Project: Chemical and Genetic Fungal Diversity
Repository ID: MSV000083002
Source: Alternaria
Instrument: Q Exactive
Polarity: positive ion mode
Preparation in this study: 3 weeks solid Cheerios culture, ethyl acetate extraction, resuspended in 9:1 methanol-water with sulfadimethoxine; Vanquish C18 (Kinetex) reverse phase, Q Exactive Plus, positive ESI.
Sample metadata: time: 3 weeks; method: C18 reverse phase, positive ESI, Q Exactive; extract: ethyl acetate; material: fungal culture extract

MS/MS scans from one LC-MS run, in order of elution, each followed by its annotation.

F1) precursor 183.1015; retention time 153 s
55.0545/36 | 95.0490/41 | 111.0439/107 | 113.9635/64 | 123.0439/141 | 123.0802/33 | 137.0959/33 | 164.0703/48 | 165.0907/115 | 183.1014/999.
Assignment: Composition C10H15O3+; not identified further. Estimated probability 1.00.
Peak assignments: m/z 183.1014 C10H15O3+ precursor; m/z 165.0907 C10H13O2+ (loss of H2O); m/z 137.0959 C9H13O+ (loss of CH2O2); m/z 123.0802 C8H11O+ (loss of C2H4O2); m/z 123.0439 C7H7O2+ (loss of C3H8O); m/z 111.0439 C6H7O2+ (loss of C4H8O); m/z 95.0490 C6H7O+ (loss of C4H8O2); m/z 55.0545 C4H7+

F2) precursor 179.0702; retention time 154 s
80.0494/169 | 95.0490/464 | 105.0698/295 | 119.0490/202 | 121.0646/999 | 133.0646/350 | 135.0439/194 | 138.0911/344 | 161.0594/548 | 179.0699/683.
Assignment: Composition C10H11O3+; not identified further. Estimated probability 1.00.
Peak assignments: m/z 179.0699 C10H11O3+ precursor; m/z 161.0594 C10H9O2+ (loss of H2O); m/z 135.0439 C8H7O2+ (loss of C2H4O); m/z 133.0646 C9H9O+ (loss of CH2O2); m/z 121.0646 C8H9O+ (loss of C2H2O2); m/z 119.0490 C8H7O+ (loss of C2H4O2); m/z 105.0698 C8H9+ (loss of C2H2O3); m/z 95.0490 C6H7O+ (loss of C4H4O2)

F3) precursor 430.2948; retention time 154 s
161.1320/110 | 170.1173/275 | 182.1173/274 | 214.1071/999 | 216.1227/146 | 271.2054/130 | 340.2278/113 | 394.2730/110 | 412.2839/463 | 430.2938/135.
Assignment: C26H39NO4, [M+H]+: CCC(C)c1c(O)c(C(=O)C2C3C(C)CC(C)CC3C=CC2C2(C)OC2C)c(O)n1C or an isomer (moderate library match).
Peak assignments: m/z 430.2938 C26H40NO4+ precursor; m/z 412.2839 C26H38NO3+ (loss of H2O); m/z 394.2730 C26H36NO2+ (loss of 2 H2O); m/z 340.2278 C22H30NO2+ (loss of C4H10O2); m/z 214.1071 C10H16NO4+; m/z 182.1173 C10H16NO2+; m/z 170.1173 C9H16NO2+; m/z 161.1320 C12H17+

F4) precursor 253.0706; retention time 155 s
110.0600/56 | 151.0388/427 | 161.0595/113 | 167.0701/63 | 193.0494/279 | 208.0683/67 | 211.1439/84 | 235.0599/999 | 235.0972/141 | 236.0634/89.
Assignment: Ion C12H13O6+, likely [M+H]+ of C12H12O6; structure open. Estimated probability 0.96.
Possible structures for C12H12O6 [M+H]+ (probability): Cc1cc(O)cc2c1C(=O)CC(O)(CC(=O)O)O2 (in silico) 0.10; 5-(2,4-dihydroxy-6-methylphenyl)-3,5-dioxopentanoic acid, Cc1cc(O)cc(O)c1C(=O)CC(=O)CC(=O)O 0.06; CC1(O)CC(=O)c2c(CC(=O)O)cc(O)cc2O1 (in silico) 0.06; other 0.78
Peak assignments: m/z 235.0599 C12H11O5+ (loss of H2O); m/z 193.0494 C10H9O4+ (loss of C2H4O2); m/z 167.0701 C9H11O3+ (loss of C3H2O3); m/z 161.0595 C10H9O2+ (loss of C2H4O4); m/z 151.0388 C8H7O3+

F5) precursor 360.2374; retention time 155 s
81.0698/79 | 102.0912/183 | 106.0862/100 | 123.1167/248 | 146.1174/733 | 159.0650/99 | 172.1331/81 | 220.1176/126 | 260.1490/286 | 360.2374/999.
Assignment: Ion C18H34NO6+, likely [M+H]+ of C18H33NO6; structure open. Class: Fatty Acyls. Estimated probability 0.97.
Possible structures for C18H33NO6 [M+H]+ (probability): COC(=O)CCC(=O)OCCOCCN1C(C)(C)CC(O)CC1(C)C (in silico) 0.13; COC(=O)CCC(=O)OC1CC(C)(C)N(OCC(C)(C)O)C(C)(C)C1 0.07; other 0.80
Peak assignments: m/z 360.2374 C18H34NO6+ precursor; m/z 260.1490 C12H22NO5+; m/z 220.1176 C9H18NO5+; m/z 172.1331 C9H18NO2+; m/z 159.0650 C7H11O4+; m/z 146.1174 C7H16NO2+; m/z 123.1167 C9H15+; m/z 106.0862 C4H12NO2+; m/z 102.0912 C5H12NO+; m/z 81.0698 C6H9+

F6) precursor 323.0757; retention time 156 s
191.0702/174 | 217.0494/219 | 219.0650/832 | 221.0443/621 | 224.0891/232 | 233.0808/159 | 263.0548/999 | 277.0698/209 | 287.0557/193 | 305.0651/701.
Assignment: Composition C15H15O8+; not identified further. Estimated probability 1.00.
Peak assignments: m/z 305.0651 C15H13O7+ (loss of H2O); m/z 287.0557 C15H11O6+ (loss of 2 H2O); m/z 277.0698 C14H13O6+ (loss of CH2O2); m/z 263.0548 C13H11O6+ (loss of C2H4O2); m/z 233.0808 C13H13O4+ (loss of C2H2O4); m/z 221.0443 C11H9O5+; m/z 219.0650 C12H11O4+; m/z 217.0494 C12H9O4+; m/z 191.0702 C11H11O3+

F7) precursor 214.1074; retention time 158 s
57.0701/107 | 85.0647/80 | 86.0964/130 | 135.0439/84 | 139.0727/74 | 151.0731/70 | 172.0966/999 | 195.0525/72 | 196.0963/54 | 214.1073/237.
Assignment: Ion C10H16NO4+, likely [M+H]+ of C10H15NO4; structure open. Estimated probability 0.76.
Peak assignments: m/z 214.1073 C10H16NO4+ precursor; m/z 196.0963 C10H14NO3+ (loss of H2O); m/z 172.0966 C8H14NO3+ (loss of C2H2O); m/z 135.0439 C8H7O2+ (loss of C2H9NO2); m/z 86.0964 C5H12N+; m/z 85.0647 C5H9O+; m/z 57.0701 C4H9+

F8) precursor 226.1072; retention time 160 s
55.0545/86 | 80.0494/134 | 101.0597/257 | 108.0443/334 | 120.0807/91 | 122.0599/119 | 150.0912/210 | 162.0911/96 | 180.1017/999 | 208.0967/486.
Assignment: Ion C11H16NO4+, likely [M+H]+ of C11H15NO4; structure open. Estimated probability 1.00.
Possible structures for C11H15NO4 [M+H]+ (probability): 5-[2-formyl-5-(hydroxymethyl)pyrrol-1-yl]pentanoic acid, O=Cc1ccc(CO)n1CCCCC(=O)O (in silico) 0.11; other 0.89
Peak assignments: m/z 208.0967 C11H14NO3+ (loss of H2O); m/z 180.1017 C10H14NO2+ (loss of CH2O2); m/z 162.0911 C10H12NO+ (loss of CH2O2 + H2O); m/z 150.0912 C9H12NO+ (loss of C2H4O3); m/z 122.0599 C7H8NO+; m/z 120.0807 C8H10N+; m/z 108.0443 C6H6NO+; m/z 101.0597 C5H9O2+; m/z 80.0494 C5H6N+; m/z 55.0545 C4H7+

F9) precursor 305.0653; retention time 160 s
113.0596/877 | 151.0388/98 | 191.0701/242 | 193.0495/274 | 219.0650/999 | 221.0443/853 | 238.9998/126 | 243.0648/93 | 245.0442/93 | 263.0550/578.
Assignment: Composition C15H13O7+; not identified further. Estimated probability 1.00.
Peak assignments: m/z 263.0550 C13H11O6+ (loss of C2H2O); m/z 245.0442 C13H9O5+ (loss of C2H4O2); m/z 243.0648 C14H11O4+ (loss of CH2O3); m/z 221.0443 C11H9O5+ (loss of C4H4O2); m/z 219.0650 C12H11O4+ (loss of C3H2O3); m/z 193.0495 C10H9O4+; m/z 191.0701 C11H11O3+; m/z 151.0388 C8H7O3+

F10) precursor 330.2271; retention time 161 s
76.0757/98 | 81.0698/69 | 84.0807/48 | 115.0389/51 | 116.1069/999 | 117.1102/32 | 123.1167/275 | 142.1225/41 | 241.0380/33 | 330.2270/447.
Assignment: Ion C17H32NO5+, likely [M+H]+ of C17H31NO5; structure open. Class: Fatty Acyls. Estimated probability 0.97.
Possible structures for C17H31NO5 [M+H]+ (probability): COCCN1C(C)(C)CC(OC(=O)CCCC(=O)O)CC1(C)C (in silico) 0.09; COCCN1C(C)(C)CC(OC(=O)CCC(=O)OC)CC1(C)C (in silico) 0.06; other 0.85
Peak assignments: m/z 330.2270 C17H32NO5+ precursor; m/z 142.1225 C8H16NO+; m/z 123.1167 C9H15+; m/z 116.1069 C6H14NO+; m/z 115.0389 C5H7O3+; m/z 84.0807 C5H10N+; m/z 81.0698 C6H9+; m/z 76.0757 C3H10NO+

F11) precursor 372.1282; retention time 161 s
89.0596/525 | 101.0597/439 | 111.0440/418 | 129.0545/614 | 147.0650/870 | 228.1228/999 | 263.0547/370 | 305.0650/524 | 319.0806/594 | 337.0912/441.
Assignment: Composition C16H22NO9+; not identified further. Estimated probability 0.96.
Peak assignments: m/z 337.0912 C16H17O8+ (loss of H2O + NH3); m/z 319.0806 C16H15O7+ (loss of 2 H2O + NH3); m/z 305.0650 C15H13O7+ (loss of CH9NO2); m/z 263.0547 C13H11O6+; m/z 228.1228 C11H18NO4+; m/z 147.0650 C6H11O4+; m/z 129.0545 C6H9O3+; m/z 111.0440 C6H7O2+; m/z 101.0597 C5H9O2+; m/z 89.0596 C4H9O2+

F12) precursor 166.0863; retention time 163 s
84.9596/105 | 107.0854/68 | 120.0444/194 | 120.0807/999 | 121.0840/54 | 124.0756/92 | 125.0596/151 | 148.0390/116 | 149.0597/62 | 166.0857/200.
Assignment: Composition C9H12NO2+; not identified further. Estimated probability 1.00.
Peak assignments: m/z 166.0857 C9H12NO2+ precursor; m/z 149.0597 C9H9O2+ (loss of NH3); m/z 125.0596 C7H9O2+ (loss of C2H3N); m/z 124.0756 C7H10NO+ (loss of C2H2O); m/z 120.0807 C8H10N+ (loss of CH2O2); m/z 120.0444 C7H6NO+ (loss of C2H6O); m/z 107.0854 C8H11+ (loss of CHNO2)

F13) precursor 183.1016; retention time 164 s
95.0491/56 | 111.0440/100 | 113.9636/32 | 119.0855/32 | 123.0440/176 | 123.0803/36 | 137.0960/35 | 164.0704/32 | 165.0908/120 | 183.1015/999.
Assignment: Composition C10H15O3+; not identified further. Estimated probability 1.00.
Peak assignments: m/z 183.1015 C10H15O3+ precursor; m/z 165.0908 C10H13O2+ (loss of H2O); m/z 137.0960 C9H13O+ (loss of CH2O2); m/z 123.0803 C8H11O+ (loss of C2H4O2); m/z 123.0440 C7H7O2+ (loss of C3H8O); m/z 119.0855 C9H11+ (loss of CH2O2 + H2O); m/z 111.0440 C6H7O2+ (loss of C4H8O); m/z 95.0491 C6H7O+ (loss of C4H8O2)

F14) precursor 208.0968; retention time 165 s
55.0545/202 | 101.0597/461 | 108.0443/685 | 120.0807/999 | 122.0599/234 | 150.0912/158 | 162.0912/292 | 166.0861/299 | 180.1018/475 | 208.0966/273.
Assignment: Composition C11H14NO3+; not identified further. Estimated probability 0.99.
Possible structures (probability): 5-[2-formyl-5-(hydroxymethyl)pyrrol-1-yl]pentanoic acid, O=Cc1ccc(CO)n1CCCCC(=O)O as [M+H-H2O]+ (in silico) 0.06; CC(C)C1C(=O)OCc2ccc(C=O)n21 as [M+H]+ 0.06; CC(CC(=O)O)Cn1c(C=O)ccc1CO as [M+H-H2O]+ (in silico) 0.03; other 0.85
Peak assignments: m/z 208.0966 C11H14NO3+ precursor; m/z 180.1018 C10H14NO2+ (loss of CO); m/z 166.0861 C9H12NO2+ (loss of C2H2O); m/z 162.0912 C10H12NO+ (loss of CH2O2); m/z 150.0912 C9H12NO+ (loss of C2H2O2); m/z 122.0599 C7H8NO+ (loss of C4H6O2); m/z 120.0807 C8H10N+ (loss of C3H4O3); m/z 108.0443 C6H6NO+; m/z 101.0597 C5H9O2+; m/z 55.0545 C4H7+

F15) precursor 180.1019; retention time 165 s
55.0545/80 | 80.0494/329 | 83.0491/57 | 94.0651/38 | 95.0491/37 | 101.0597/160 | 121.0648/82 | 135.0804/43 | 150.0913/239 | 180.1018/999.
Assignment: Composition C10H14NO2+; not identified further. Estimated probability 0.99.
Peak assignments: m/z 180.1018 C10H14NO2+ precursor; m/z 150.0913 C9H12NO+ (loss of CH2O); m/z 135.0804 C9H11O+ (loss of CH3NO); m/z 121.0648 C8H9O+ (loss of C2H5NO); m/z 101.0597 C5H9O2+ (loss of C5H5N); m/z 95.0491 C6H7O+ (loss of C4H7NO); m/z 94.0651 C6H8N+ (loss of C4H6O2); m/z 83.0491 C5H7O+ (loss of C5H7NO); m/z 80.0494 C5H6N+; m/z 55.0545 C4H7+

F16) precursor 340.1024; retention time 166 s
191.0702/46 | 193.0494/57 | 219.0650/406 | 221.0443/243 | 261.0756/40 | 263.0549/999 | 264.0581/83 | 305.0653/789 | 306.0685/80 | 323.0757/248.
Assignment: Ion C15H18NO8+, likely [M+NH4]+ of C15H14O8; structure open. Estimated probability 0.99.
Peak assignments: m/z 323.0757 C15H15O8+ (loss of NH3); m/z 305.0653 C15H13O7+ (loss of H2O + NH3); m/z 263.0549 C13H11O6+ (loss of C2H7NO2); m/z 261.0756 C14H13O5+ (loss of CH5NO3); m/z 221.0443 C11H9O5+; m/z 219.0650 C12H11O4+; m/z 193.0494 C10H9O4+; m/z 191.0702 C11H11O3+

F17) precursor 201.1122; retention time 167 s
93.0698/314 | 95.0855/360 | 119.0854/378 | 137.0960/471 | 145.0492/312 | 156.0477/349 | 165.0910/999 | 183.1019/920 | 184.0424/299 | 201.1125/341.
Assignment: Level 4: C10H17O4+.
Peak assignments: m/z 201.1125 C10H17O4+ precursor; m/z 183.1019 C10H15O3+ (loss of H2O); m/z 165.0910 C10H13O2+ (loss of 2 H2O); m/z 145.0492 C6H9O4+ (loss of C4H8); m/z 137.0960 C9H13O+ (loss of CH2O2 + H2O); m/z 119.0854 C9H11+ (loss of CH6O4); m/z 95.0855 C7H11+; m/z 93.0698 C7H9+

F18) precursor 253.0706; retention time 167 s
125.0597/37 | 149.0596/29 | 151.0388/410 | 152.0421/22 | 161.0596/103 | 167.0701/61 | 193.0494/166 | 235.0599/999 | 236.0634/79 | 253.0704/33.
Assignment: Ion C12H13O6+, likely [M+H]+ of C12H12O6; structure open. Estimated probability 0.99.
Possible structures for C12H12O6 [M+H]+ (probability): Cc1cc(O)cc2c1C(=O)CC(O)(CC(=O)O)O2 (in silico) 0.10; 5-(2,4-dihydroxy-6-methylphenyl)-3,5-dioxopentanoic acid, Cc1cc(O)cc(O)c1C(=O)CC(=O)CC(=O)O 0.06; CC1(O)CC(=O)c2c(CC(=O)O)cc(O)cc2O1 (in silico) 0.06; other 0.78
Peak assignments: m/z 253.0704 C12H13O6+ precursor; m/z 235.0599 C12H11O5+ (loss of H2O); m/z 193.0494 C10H9O4+ (loss of C2H4O2); m/z 167.0701 C9H11O3+ (loss of C3H2O3); m/z 161.0596 C10H9O2+ (loss of C2H4O4); m/z 151.0388 C8H7O3+

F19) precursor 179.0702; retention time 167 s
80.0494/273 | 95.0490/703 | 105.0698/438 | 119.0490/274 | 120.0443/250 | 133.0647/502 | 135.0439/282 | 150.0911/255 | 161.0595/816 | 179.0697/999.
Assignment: Composition C10H11O3+; not identified further. Estimated probability 1.00.
Peak assignments: m/z 179.0697 C10H11O3+ precursor; m/z 161.0595 C10H9O2+ (loss of H2O); m/z 135.0439 C8H7O2+ (loss of C2H4O); m/z 133.0647 C9H9O+ (loss of CH2O2); m/z 119.0490 C8H7O+ (loss of C2H4O2); m/z 105.0698 C8H9+ (loss of C2H2O3); m/z 95.0490 C6H7O+ (loss of C4H4O2)

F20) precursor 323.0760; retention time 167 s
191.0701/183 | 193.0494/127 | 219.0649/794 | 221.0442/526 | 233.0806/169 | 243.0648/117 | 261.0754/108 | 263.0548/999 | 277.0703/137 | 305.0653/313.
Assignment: Composition C15H15O8+; not identified further. Estimated probability 1.00.
Peak assignments: m/z 305.0653 C15H13O7+ (loss of H2O); m/z 277.0703 C14H13O6+ (loss of CH2O2); m/z 263.0548 C13H11O6+ (loss of C2H4O2); m/z 261.0754 C14H13O5+ (loss of CH2O3); m/z 243.0648 C14H11O4+ (loss of CH4O4); m/z 233.0806 C13H13O4+ (loss of C2H2O4); m/z 221.0442 C11H9O5+; m/z 219.0649 C12H11O4+; m/z 193.0494 C10H9O4+; m/z 191.0701 C11H11O3+

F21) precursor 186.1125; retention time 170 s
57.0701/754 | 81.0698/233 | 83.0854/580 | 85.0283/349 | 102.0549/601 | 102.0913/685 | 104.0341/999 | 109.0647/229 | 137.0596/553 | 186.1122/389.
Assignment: Composition C9H16NO3+; not identified further. Estimated probability 0.93.
Peak assignments: m/z 186.1122 C9H16NO3+ precursor; m/z 137.0596 C8H9O2+ (loss of CH7NO); m/z 109.0647 C7H9O+ (loss of C2H7NO2); m/z 104.0341 C3H6NO3+ (loss of C6H10); m/z 102.0913 C5H12NO+ (loss of C4H4O2); m/z 102.0549 C4H8NO2+ (loss of C5H8O); m/z 85.0283 C4H5O2+; m/z 83.0854 C6H11+; m/z 81.0698 C6H9+; m/z 57.0701 C4H9+

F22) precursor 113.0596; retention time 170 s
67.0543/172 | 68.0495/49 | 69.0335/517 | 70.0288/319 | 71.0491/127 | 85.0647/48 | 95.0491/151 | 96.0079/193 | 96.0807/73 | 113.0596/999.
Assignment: Composition C6H9O2+; not identified further. Estimated probability 1.00.
Possible structures for C6H10O3 [M+H-H2O]+ (probability): (Hydroxyethyl)methacrylate, C=C(C)C(=O)OCCO 0.14; other 0.86
Peak assignments: m/z 113.0596 C6H9O2+ precursor; m/z 95.0491 C6H7O+ (loss of H2O); m/z 85.0647 C5H9O+ (loss of CO); m/z 71.0491 C4H7O+ (loss of C2H2O); m/z 69.0335 C4H5O+ (loss of C2H4O); m/z 67.0543 C5H7+ (loss of CH2O2)

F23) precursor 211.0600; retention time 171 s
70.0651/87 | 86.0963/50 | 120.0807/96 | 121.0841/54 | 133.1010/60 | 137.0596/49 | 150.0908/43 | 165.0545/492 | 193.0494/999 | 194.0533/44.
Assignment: Ion C10H11O5+, likely [M+H]+ of C10H10O5; structure open. Estimated probability 0.94.
Peak assignments: m/z 193.0494 C10H9O4+ (loss of H2O); m/z 165.0545 C9H9O3+ (loss of CH2O2); m/z 137.0596 C8H9O2+ (loss of C2H2O3)

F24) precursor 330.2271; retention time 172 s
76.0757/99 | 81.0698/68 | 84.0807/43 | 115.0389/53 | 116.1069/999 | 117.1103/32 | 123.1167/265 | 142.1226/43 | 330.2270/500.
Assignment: Ion C17H32NO5+, likely [M+H]+ of C17H31NO5; structure open. Class: Fatty Acyls. Estimated probability 0.97.
Possible structures for C17H31NO5 [M+H]+ (probability): COCCN1C(C)(C)CC(OC(=O)CCCC(=O)O)CC1(C)C (in silico) 0.09; COCCN1C(C)(C)CC(OC(=O)CCC(=O)OC)CC1(C)C (in silico) 0.06; other 0.85
Peak assignments: m/z 330.2270 C17H32NO5+ precursor; m/z 142.1226 C8H16NO+; m/z 123.1167 C9H15+; m/z 116.1069 C6H14NO+; m/z 115.0389 C5H7O3+; m/z 84.0807 C5H10N+; m/z 81.0698 C6H9+; m/z 76.0757 C3H10NO+

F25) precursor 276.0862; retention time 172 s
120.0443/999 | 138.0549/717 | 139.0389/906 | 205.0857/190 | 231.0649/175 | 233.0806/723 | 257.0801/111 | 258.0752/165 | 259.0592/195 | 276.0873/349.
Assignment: Ion C14H14NO5+, likely [M+H]+ of C14H13NO5; structure open. Estimated probability 0.96.
Peak assignments: m/z 276.0873 C14H14NO5+ precursor; m/z 259.0592 C14H11O5+ (loss of NH3); m/z 258.0752 C14H12NO4+ (loss of H2O); m/z 233.0806 C13H13O4+ (loss of HNCO); m/z 231.0649 C13H11O4+ (loss of CH3NO); m/z 205.0857 C12H13O3+ (loss of C2HNO2); m/z 139.0389 C7H7O3+; m/z 138.0549 C7H8NO2+; m/z 120.0443 C7H6NO+

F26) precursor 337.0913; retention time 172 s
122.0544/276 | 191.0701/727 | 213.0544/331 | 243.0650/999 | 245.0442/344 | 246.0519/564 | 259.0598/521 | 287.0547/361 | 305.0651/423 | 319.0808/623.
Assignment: Composition C16H17O8+; not identified further. Estimated probability 1.00.
Peak assignments: m/z 319.0808 C16H15O7+ (loss of H2O); m/z 305.0651 C15H13O7+ (loss of CH4O); m/z 287.0547 C15H11O6+ (loss of CH6O2); m/z 259.0598 C14H11O5+ (loss of C2H6O3); m/z 246.0519 C13H10O5+•; m/z 245.0442 C13H9O5+ (loss of C3H8O3); m/z 243.0650 C14H11O4+ (loss of C2H6O4); m/z 213.0544 C13H9O3+; m/z 191.0701 C11H11O3+

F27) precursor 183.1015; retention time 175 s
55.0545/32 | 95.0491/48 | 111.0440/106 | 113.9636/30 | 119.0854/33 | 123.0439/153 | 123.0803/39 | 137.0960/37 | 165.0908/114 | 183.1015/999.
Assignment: Composition C10H15O3+; not identified further. Estimated probability 1.00.
Peak assignments: m/z 183.1015 C10H15O3+ precursor; m/z 165.0908 C10H13O2+ (loss of H2O); m/z 137.0960 C9H13O+ (loss of CH2O2); m/z 123.0803 C8H11O+ (loss of C2H4O2); m/z 123.0439 C7H7O2+ (loss of C3H8O); m/z 119.0854 C9H11+ (loss of CH2O2 + H2O); m/z 111.0440 C6H7O2+ (loss of C4H8O); m/z 95.0491 C6H7O+ (loss of C4H8O2); m/z 55.0545 C4H7+

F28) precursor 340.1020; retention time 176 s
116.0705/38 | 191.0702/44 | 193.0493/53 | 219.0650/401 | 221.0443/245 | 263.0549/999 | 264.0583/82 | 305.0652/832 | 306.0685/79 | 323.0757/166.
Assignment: Ion C15H18NO8+, likely [M+NH4]+ of C15H14O8; structure open. Estimated probability 0.99.
Peak assignments: m/z 323.0757 C15H15O8+ (loss of NH3); m/z 305.0652 C15H13O7+ (loss of H2O + NH3); m/z 263.0549 C13H11O6+ (loss of C2H7NO2); m/z 221.0443 C11H9O5+; m/z 219.0650 C12H11O4+; m/z 193.0493 C10H9O4+; m/z 191.0702 C11H11O3+

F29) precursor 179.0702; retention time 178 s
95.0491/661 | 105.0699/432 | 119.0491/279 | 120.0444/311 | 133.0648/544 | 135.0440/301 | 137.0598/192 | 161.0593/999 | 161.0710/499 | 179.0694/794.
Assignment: Composition C10H11O3+; not identified further. Estimated probability 1.00.
Peak assignments: m/z 179.0694 C10H11O3+ precursor; m/z 161.0593 C10H9O2+ (loss of H2O); m/z 137.0598 C8H9O2+ (loss of C2H2O); m/z 135.0440 C8H7O2+ (loss of C2H4O); m/z 133.0648 C9H9O+ (loss of CH2O2); m/z 119.0491 C8H7O+ (loss of C2H4O2); m/z 105.0699 C8H9+ (loss of C2H2O3); m/z 95.0491 C6H7O+ (loss of C4H4O2)

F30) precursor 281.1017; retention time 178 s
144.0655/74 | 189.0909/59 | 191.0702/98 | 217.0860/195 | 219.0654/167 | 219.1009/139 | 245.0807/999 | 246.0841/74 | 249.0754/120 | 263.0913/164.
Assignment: Ion C14H17O6+, likely [M+H]+ of C14H16O6; structure open. Estimated probability 0.96.
Peak assignments: m/z 263.0913 C14H15O5+ (loss of H2O); m/z 249.0754 C13H13O5+ (loss of CH4O); m/z 245.0807 C14H13O4+ (loss of 2 H2O); m/z 219.1009 C13H15O3+ (loss of CH2O3); m/z 219.0654 C12H11O4+ (loss of C2H6O2); m/z 217.0860 C13H13O3+ (loss of CH2O2 + H2O); m/z 191.0702 C11H11O3+ (loss of C3H6O3); m/z 189.0909 C12H13O2+ (loss of C2H4O4)

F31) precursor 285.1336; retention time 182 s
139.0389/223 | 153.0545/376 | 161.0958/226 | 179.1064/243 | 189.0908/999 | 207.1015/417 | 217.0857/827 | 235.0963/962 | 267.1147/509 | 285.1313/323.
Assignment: Ion C14H21O6+, likely [M+H]+ of C14H20O6; structure open. Estimated probability 0.96.
Peak assignments: m/z 285.1313 C14H21O6+ precursor; m/z 235.0963 C13H15O4+ (loss of CH6O2); m/z 217.0857 C13H13O3+ (loss of CH8O3); m/z 207.1015 C12H15O3+ (loss of C2H6O3); m/z 189.0908 C12H13O2+ (loss of C2H8O4); m/z 179.1064 C11H15O2+; m/z 161.0958 C11H13O+; m/z 153.0545 C8H9O3+; m/z 139.0389 C7H7O3+

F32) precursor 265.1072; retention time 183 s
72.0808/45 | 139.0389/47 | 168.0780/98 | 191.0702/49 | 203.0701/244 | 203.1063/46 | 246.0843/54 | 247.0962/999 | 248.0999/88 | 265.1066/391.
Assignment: Ion C14H17O5+, likely [M+H]+ of C14H16O5; structure open. Estimated probability 0.94.
Peak assignments: m/z 265.1066 C14H17O5+ precursor; m/z 247.0962 C14H15O4+ (loss of H2O); m/z 203.1063 C13H15O2+ (loss of CH2O3); m/z 203.0701 C12H11O3+ (loss of C2H6O2); m/z 191.0702 C11H11O3+ (loss of C3H6O2); m/z 139.0389 C7H7O3+

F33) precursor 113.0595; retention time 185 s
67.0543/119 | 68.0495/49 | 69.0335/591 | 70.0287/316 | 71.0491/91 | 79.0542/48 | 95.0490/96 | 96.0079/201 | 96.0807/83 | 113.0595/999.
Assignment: Composition C6H9O2+; not identified further. Possibly formed in the source. Estimated probability 1.00.
Peak assignments: m/z 113.0595 C6H9O2+ precursor; m/z 95.0490 C6H7O+ (loss of H2O); m/z 71.0491 C4H7O+ (loss of C2H2O); m/z 69.0335 C4H5O+ (loss of C2H4O); m/z 67.0543 C5H7+ (loss of CH2O2)

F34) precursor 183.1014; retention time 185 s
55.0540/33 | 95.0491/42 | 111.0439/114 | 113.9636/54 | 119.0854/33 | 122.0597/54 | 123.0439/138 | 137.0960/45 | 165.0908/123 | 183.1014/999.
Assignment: Composition C10H15O3+; not identified further. Estimated probability 1.00.
Peak assignments: m/z 183.1014 C10H15O3+ precursor; m/z 165.0908 C10H13O2+ (loss of H2O); m/z 137.0960 C9H13O+ (loss of CH2O2); m/z 123.0439 C7H7O2+ (loss of C3H8O); m/z 119.0854 C9H11+ (loss of CH2O2 + H2O); m/z 111.0439 C6H7O2+ (loss of C4H8O); m/z 95.0491 C6H7O+ (loss of C4H8O2); m/z 55.0540 C4H7+

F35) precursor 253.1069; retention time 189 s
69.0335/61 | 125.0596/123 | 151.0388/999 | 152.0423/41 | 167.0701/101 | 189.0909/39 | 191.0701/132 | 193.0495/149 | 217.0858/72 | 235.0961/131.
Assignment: Ion C13H17O5+, likely [M+H]+ of C13H16O5; structure open. Class: Organooxygen compounds. Estimated probability 1.00.
Peak assignments: m/z 235.0961 C13H15O4+ (loss of H2O); m/z 217.0858 C13H13O3+ (loss of 2 H2O); m/z 193.0495 C10H9O4+ (loss of C3H8O); m/z 191.0701 C11H11O3+ (loss of C2H6O2); m/z 167.0701 C9H11O3+ (loss of C4H6O2); m/z 151.0388 C8H7O3+; m/z 125.0596 C7H9O2+; m/z 69.0335 C4H5O+

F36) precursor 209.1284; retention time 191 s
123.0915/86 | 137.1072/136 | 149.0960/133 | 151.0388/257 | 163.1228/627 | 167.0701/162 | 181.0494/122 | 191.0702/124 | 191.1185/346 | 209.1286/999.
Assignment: Composition C11H17N2O2+; not identified further. Estimated probability 0.98.
Peak assignments: m/z 209.1286 C11H17N2O2+ precursor; m/z 191.1185 C11H15N2O+ (loss of H2O); m/z 163.1228 C10H15N2+ (loss of CH2O2); m/z 149.0960 C10H13O+ (loss of CH4N2O); m/z 137.1072 C8H13N2+ (loss of C3H4O2); m/z 123.0915 C7H11N2+ (loss of C4H6O2)

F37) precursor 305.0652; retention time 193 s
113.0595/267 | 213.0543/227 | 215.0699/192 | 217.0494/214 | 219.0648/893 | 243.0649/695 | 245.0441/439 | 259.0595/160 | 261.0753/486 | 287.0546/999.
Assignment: Ion C15H13O7+, likely [M+H]+ of C15H12O7; structure open. Estimated probability 0.88.
Peak assignments: m/z 287.0546 C15H11O6+ (loss of H2O); m/z 261.0753 C14H13O5+ (loss of CO2); m/z 259.0595 C14H11O5+ (loss of CH2O2); m/z 245.0441 C13H9O5+ (loss of C2H4O2); m/z 243.0649 C14H11O4+ (loss of CH2O3); m/z 219.0648 C12H11O4+ (loss of C3H2O3); m/z 217.0494 C12H9O4+ (loss of C3H4O3); m/z 215.0699 C13H11O3+ (loss of C2H2O4); m/z 213.0543 C13H9O3+ (loss of C2H4O4)

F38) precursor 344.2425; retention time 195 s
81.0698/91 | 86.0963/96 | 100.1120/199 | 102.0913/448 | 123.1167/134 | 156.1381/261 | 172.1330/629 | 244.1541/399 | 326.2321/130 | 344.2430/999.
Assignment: Tentative composition C18H34NO5+. Estimated probability 0.82.
Peak assignments: m/z 344.2430 C18H34NO5+ precursor; m/z 326.2321 C18H32NO4+ (loss of H2O); m/z 244.1541 C12H22NO4+; m/z 172.1330 C9H18NO2+; m/z 156.1381 C9H18NO+; m/z 123.1167 C9H15+; m/z 102.0913 C5H12NO+; m/z 100.1120 C6H14N+; m/z 86.0963 C5H12N+; m/z 81.0698 C6H9+
